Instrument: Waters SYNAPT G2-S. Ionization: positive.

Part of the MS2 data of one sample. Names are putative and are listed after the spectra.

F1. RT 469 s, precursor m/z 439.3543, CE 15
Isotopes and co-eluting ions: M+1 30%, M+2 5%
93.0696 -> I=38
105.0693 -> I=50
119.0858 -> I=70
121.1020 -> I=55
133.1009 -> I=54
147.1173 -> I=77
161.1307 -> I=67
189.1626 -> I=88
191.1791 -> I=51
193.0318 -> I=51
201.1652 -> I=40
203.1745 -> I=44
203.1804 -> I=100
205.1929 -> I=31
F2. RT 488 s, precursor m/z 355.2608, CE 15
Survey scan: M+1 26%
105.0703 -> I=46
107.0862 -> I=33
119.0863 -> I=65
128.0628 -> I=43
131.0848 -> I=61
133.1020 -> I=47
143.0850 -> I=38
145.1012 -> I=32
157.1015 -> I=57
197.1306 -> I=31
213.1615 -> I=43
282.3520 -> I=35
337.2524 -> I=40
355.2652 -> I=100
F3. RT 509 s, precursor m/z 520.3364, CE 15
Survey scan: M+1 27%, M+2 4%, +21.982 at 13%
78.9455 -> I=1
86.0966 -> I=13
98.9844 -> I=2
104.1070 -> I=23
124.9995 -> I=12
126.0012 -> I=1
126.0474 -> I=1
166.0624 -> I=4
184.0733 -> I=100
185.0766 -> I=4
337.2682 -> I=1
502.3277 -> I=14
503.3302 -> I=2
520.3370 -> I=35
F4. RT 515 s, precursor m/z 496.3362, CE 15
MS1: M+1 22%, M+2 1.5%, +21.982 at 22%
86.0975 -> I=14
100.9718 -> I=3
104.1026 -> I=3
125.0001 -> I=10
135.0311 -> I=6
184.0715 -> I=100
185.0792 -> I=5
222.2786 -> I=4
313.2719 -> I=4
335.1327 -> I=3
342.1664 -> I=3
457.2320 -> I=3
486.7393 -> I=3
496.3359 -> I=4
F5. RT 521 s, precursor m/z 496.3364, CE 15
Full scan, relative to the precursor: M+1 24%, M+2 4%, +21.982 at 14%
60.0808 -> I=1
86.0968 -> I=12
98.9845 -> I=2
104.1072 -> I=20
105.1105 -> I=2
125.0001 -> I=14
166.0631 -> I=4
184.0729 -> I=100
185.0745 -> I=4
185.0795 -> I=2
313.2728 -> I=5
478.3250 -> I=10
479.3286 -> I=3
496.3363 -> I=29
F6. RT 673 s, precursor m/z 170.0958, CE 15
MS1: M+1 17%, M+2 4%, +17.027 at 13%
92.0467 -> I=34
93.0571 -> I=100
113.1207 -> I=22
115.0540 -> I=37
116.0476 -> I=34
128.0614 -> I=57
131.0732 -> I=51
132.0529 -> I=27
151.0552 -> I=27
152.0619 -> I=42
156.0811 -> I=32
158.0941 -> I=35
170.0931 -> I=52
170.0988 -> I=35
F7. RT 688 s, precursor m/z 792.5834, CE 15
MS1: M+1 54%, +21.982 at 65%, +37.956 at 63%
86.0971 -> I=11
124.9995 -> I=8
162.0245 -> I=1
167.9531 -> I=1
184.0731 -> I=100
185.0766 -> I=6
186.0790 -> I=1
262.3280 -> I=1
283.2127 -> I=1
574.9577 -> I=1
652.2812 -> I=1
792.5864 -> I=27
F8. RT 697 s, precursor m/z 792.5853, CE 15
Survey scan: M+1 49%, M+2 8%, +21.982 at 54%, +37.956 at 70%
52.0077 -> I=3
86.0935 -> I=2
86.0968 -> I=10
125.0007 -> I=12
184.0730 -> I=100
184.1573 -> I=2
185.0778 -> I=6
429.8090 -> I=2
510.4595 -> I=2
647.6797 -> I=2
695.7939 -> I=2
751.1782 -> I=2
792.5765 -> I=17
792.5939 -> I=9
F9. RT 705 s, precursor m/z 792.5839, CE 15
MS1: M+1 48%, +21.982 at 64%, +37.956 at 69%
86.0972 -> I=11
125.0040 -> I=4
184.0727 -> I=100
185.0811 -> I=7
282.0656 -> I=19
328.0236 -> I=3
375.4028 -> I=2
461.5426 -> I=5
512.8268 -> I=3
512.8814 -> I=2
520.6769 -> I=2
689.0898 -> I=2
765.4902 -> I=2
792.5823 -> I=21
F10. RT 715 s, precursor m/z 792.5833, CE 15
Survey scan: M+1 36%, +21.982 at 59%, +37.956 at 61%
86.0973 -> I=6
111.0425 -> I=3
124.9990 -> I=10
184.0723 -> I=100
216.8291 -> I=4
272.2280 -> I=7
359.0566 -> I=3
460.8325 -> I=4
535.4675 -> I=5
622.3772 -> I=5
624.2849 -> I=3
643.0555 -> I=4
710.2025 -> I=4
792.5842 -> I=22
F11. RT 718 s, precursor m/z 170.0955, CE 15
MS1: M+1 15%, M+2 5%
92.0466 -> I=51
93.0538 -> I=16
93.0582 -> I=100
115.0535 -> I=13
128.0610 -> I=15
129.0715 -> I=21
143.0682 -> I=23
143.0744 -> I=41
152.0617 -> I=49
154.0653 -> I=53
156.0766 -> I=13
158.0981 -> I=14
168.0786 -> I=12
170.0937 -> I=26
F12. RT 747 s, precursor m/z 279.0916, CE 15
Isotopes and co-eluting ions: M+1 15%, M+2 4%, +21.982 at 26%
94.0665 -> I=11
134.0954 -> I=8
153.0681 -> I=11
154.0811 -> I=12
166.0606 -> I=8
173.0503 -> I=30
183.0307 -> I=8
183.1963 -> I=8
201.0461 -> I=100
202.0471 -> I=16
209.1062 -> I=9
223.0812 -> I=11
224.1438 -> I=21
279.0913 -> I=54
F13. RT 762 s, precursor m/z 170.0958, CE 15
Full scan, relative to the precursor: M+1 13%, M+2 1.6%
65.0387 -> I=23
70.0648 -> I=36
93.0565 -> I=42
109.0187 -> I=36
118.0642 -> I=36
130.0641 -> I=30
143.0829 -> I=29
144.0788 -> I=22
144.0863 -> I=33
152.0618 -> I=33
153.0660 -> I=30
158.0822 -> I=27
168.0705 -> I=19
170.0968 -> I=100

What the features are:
F1 (439.3543): Composition C30H47O2+; not identified further.
Peak formulas, by exact mass: 93.0696 = C7H9+; 105.0693 = C8H9+; 119.0858 = C9H11+; 121.1020 = C9H13+; 133.1009 = C10H13+; 147.1173 = C11H15+; 189.1626 = C14H21+; 191.1791 = C14H23+; 203.1804 = C15H23+
F2 (355.2608): Composition C24H35O2+; not identified further. (p = 1.00).
Peak formulas, by exact mass: 105.0703 = C8H9+; 107.0862 = C8H11+; 119.0863 = C9H11+; 128.0628 = C10H8+•; 131.0848 = C10H11+; 133.1020 = C10H13+; 143.0850 = C11H11+; 145.1012 = C11H13+; 157.1015 = C12H13+; 337.2524 = C24H33O+ (loss of H2O); 355.2652 = C24H35O2+ (precursor)
F3 (520.3364): lysophosphatidylcholine; LPC 18:2; C26H50NO7P; [M+H]+.
Peak formulas, by exact mass: 86.0966 = C5H12N+; 104.1070 = C5H14NO+; 124.9995 = C2H6O4P+; 184.0733 = C5H15NO4P+; 502.3277 = C26H49NO6P+ (loss of H2O); 520.3370 = C26H51NO7P+ (precursor)
F4 (496.3362): Composition C24H51NO7P+; not identified further.
Peak formulas, by exact mass: 86.0975 = C5H12N+; 125.0001 = C2H6O4P+; 184.0715 = C9H12O4+•; 185.0792 = C9H13O4+; 496.3359 = C24H51NO7P+ (precursor)
F5 (496.3364): Lipid: LPC 16:0 (C24H50NO7P, [M+H]+).
Peak formulas, by exact mass: 86.0968 = C5H12N+; 104.1072 = C5H14NO+; 125.0001 = C2H6O4P+; 184.0729 = C5H15NO4P+; 313.2728 = C19H37O3+; 478.3250 = C24H49NO6P+ (loss of H2O); 496.3363 = C24H51NO7P+ (precursor)
F6 (170.0958): Composition C12H12N+; not identified further.
Peak formulas, by exact mass: 93.0571 = C6H7N+•; 115.0540 = C9H7+ (loss of C3H5N); 128.0614 = C10H8+•; 131.0732 = C9H9N+•; 152.0619 = C12H8+•; 156.0811 = C11H10N+ (loss of CH2)
F7 (792.5834): [M+H]+ of PC O-38:6, C46H82NO7P (rule-based lipid annotation).
Peak formulas, by exact mass: 86.0971 = C5H12N+; 124.9995 = C2H6O4P+; 184.0731 = C5H15NO4P+; 792.5864 = C46H83NO7P+ (precursor)
F8 (792.5853): [M+H]+ of PC O-38:6, C46H82NO7P (rule-based lipid annotation).
Peak formulas, by exact mass: 86.0968 = C5H12N+; 125.0007 = C2H6O4P+; 184.0730 = C5H15NO4P+; 792.5939 = C46H83NO7P+ (precursor)
F9 (792.5839): Level 3: PC O-38:6 | C46H82NO7P | [M+H]+.
Peak formulas, by exact mass: 86.0972 = C5H12N+; 184.0727 = C5H15NO4P+; 185.0811 = C9H13O4+; 792.5823 = C46H83NO7P+ (precursor)
F10 (792.5833): [M+H]+ of PC O-38:6, C46H82NO7P (rule-based lipid annotation).
Peak formulas, by exact mass: 86.0973 = C5H12N+; 124.9990 = C2H6O4P+; 184.0723 = C5H15NO4P+; 535.4675 = C34H63O4+; 792.5842 = C46H83NO7P+ (precursor)
F11 (170.0955): Composition C12H12N+; not identified further. (p = 0.93).
Peak formulas, by exact mass: 93.0582 = C6H7N+•; 115.0535 = C9H7+ (loss of C3H5N); 128.0610 = C10H8+•; 152.0617 = C12H8+•; 154.0653 = C11H8N+ (loss of CH4)
F12 (279.0916): C18H15OP, seen as [M+H]+; assigned to Triphenylphosphine oxide, O=P(c1ccccc1)(c1ccccc1)c1ccccc1.
Peak formulas, by exact mass: 201.0461 = C12H10OP+ from *P(=O)(c1ccccc1)c1ccccc1; 279.0913 = C18H16OP+ (precursor)
Structure candidates for C18H15OP [M+H]+, most likely first: Triphenylphosphine oxide, O=P(c1ccccc1)(c1ccccc1)c1ccccc1, p=1.00; none of these, p=0.00
F13 (170.0958): Composition C12H12N+; not identified further.
Peak formulas, by exact mass: 65.0387 = C5H5+; 70.0648 = C4H8N+; 93.0565 = C6H7N+•; 118.0642 = C8H8N+ (loss of C4H4); 130.0641 = C9H8N+ (loss of C3H4); 152.0618 = C12H8+•; 170.0968 = C12H12N+ (precursor)
